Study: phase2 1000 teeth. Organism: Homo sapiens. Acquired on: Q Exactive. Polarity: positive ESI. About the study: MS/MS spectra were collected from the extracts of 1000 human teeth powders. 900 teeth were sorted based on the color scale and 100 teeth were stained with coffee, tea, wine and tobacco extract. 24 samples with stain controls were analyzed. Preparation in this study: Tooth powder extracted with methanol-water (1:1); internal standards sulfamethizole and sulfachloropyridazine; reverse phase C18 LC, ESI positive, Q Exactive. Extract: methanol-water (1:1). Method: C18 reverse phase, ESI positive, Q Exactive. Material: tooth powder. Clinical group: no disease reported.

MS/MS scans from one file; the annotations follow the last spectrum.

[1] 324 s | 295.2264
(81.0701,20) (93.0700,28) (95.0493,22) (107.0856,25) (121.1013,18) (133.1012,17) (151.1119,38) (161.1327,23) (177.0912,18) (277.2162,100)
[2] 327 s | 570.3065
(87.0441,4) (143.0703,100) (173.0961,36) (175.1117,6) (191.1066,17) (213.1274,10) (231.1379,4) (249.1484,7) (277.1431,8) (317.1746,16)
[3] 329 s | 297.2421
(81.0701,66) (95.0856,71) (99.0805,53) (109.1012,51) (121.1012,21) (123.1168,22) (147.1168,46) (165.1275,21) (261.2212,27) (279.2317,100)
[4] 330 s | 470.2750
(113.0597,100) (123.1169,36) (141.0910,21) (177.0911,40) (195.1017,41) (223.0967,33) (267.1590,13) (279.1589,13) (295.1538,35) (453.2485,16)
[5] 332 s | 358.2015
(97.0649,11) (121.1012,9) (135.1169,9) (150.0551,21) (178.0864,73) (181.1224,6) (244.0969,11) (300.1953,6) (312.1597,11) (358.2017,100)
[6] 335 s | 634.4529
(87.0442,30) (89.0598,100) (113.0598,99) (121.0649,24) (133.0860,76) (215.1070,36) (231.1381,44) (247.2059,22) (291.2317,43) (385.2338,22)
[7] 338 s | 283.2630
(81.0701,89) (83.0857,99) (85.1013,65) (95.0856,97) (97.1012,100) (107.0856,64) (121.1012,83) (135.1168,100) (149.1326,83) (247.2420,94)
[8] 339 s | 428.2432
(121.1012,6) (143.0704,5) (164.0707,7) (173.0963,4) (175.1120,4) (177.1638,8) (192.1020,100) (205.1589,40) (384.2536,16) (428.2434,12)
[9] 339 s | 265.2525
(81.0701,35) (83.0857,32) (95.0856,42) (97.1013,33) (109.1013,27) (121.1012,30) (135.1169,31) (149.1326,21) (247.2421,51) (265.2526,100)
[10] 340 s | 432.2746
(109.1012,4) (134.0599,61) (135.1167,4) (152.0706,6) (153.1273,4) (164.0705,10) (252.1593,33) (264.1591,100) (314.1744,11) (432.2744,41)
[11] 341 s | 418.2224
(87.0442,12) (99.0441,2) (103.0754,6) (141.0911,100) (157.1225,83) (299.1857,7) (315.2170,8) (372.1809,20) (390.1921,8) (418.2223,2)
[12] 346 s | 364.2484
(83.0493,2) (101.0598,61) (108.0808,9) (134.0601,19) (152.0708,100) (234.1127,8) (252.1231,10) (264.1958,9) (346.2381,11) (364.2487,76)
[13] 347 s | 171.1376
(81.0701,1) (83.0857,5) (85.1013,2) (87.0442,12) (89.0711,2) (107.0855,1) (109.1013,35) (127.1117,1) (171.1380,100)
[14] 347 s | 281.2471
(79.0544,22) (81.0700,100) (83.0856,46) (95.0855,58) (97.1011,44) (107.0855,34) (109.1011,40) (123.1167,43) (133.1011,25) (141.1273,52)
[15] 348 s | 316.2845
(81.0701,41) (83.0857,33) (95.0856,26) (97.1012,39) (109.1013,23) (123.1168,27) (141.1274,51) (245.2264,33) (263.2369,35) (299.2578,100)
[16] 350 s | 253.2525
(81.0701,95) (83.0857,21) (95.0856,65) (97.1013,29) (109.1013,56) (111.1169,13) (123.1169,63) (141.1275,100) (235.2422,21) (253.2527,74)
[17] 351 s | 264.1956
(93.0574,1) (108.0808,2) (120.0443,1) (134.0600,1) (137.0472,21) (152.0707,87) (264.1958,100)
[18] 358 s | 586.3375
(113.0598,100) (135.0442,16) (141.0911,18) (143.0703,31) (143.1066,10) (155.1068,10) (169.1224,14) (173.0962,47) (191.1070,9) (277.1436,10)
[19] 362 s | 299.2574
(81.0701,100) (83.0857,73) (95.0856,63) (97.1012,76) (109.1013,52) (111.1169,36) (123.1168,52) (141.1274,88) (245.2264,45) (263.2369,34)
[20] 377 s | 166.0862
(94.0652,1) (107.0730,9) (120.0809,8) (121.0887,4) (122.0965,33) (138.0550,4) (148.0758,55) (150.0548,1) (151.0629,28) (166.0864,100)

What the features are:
1 (295.2264): Main product ions: 277.2162 C18H29O2+, 151.1119 C10H15O+, 93.0700 C7H9+. C18H31O3+; most likely C18H30O3 as [M+H]+. No structure assigned.
2 (570.3065): C32H44NO8+; most likely C32H40O8 as [M+NH4]+. No structure assigned. Class: Benzene and substituted derivatives.
3 (297.2421): Composition C18H33O3+; not identified further.
4 (470.2750): C24H40NO8+; most likely C24H36O8 as [M+NH4]+. No structure assigned.
5 (358.2015): Fragments: 312.1597 C19H22NO3+, 244.0969 C14H14NO3+, 178.0864 C10H12NO2+, 150.0551 C8H8NO2+, 121.1012 C9H13+, 97.0649 C6H9O+. Composition C21H28NO4+; not identified further.
6 (634.4529): Level 3: C33H60O10 | [M+NH4]+ | Nonoxynol-9 or isomer | CCCCCCCCCc1ccc(OCCOCCOCCOCCOCCOCCOCCOCCOCCO)cc1. (Benzenoids / Phenol ethers)
7 (283.2630): Assigned ions: 135.1168 C10H15+, 97.1012 C7H13+, 83.0857 C6H11+. Composition C18H35O2+; not identified further.
8 (428.2432): Composition C25H34NO5+; not identified further.
Ranked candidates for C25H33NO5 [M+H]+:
CC1=CCCC2(C)OC2C2OC(=O)C(CN(C)CC(=O)OCc3ccccc3)C2CC1 0.10
CC1CCCC2(C)CC3OC(=O)C(CN(C)CC4COc5ccccc5O4)C3C3OC132 (in silico) 0.04
COc1ccc(C(=O)CN(C)CC2C(=O)OC3CC4(C)CCCC(C)C45OC5C32)cc1 (in silico) 0.03
other 0.83
9 (265.2525): Composition C18H33O+; not identified further. Class: Fatty Acyls.
10 (432.2746): Fragment formulas: 264.1591 C15H22NO3+, 134.0599 C8H8NO+. Composition C25H38NO5+; not identified further.
11 (418.2224): Tentative composition C23H32NO6+.
12 (364.2484): C21H34NO4+; most likely C21H33NO4 as [M+H]+. No structure assigned. Class: Benzene and substituted derivatives.
13 (171.1376): C10H19O2+; most likely C10H18O2 as [M+H]+. No structure assigned.
14 (281.2471): Peaks explained: 141.1273 C9H17O+, 123.1167 C9H15+, 97.1011 C7H13+, 95.0855 C7H11+, 83.0856 C6H11+, 81.0700 C6H9+. Composition C18H33O2+; not identified further.
15 (316.2845): Composition C18H38NO3+; not identified further. Class: Fatty Acyls.
16 (253.2525): Composition C17H33O+; not identified further.
17 (264.1956): C16H26NO2+; most likely C16H25NO2 as [M+H]+. No structure assigned. Class: Benzene and substituted derivatives.
Ranked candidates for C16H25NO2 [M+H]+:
2-ethylhexyl 4-(methylamino)benzoate, CCCCC(CC)COC(=O)c1ccc(NC)cc1 0.30
octan-2-yl 4-(methylamino)benzoate, CCCCCCC(C)OC(=O)c1ccc(NC)cc1 0.08
other 0.62
18 (586.3375): C33H48NO8+; most likely C33H44O8 as [M+NH4]+. No structure assigned. Class: Benzene and substituted derivatives.
19 (299.2574): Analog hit: FA 18:2 | [M+H]+ | delta +18.0106 | +H2O. 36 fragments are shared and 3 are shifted. Ion formula C18H35O3+. Probably water added: a hydrated form, or a less dehydrated ion of the same compound; the site is not known. The link is tentative.
20 (166.0862): Fragment formulas: 148.0758 C9H10NO+, 138.0550 C7H8NO2+, 122.0965 C8H12N+, 120.0809 C8H10N+. Composition C9H12NO2+; not identified further. Class: Benzene and substituted derivatives.
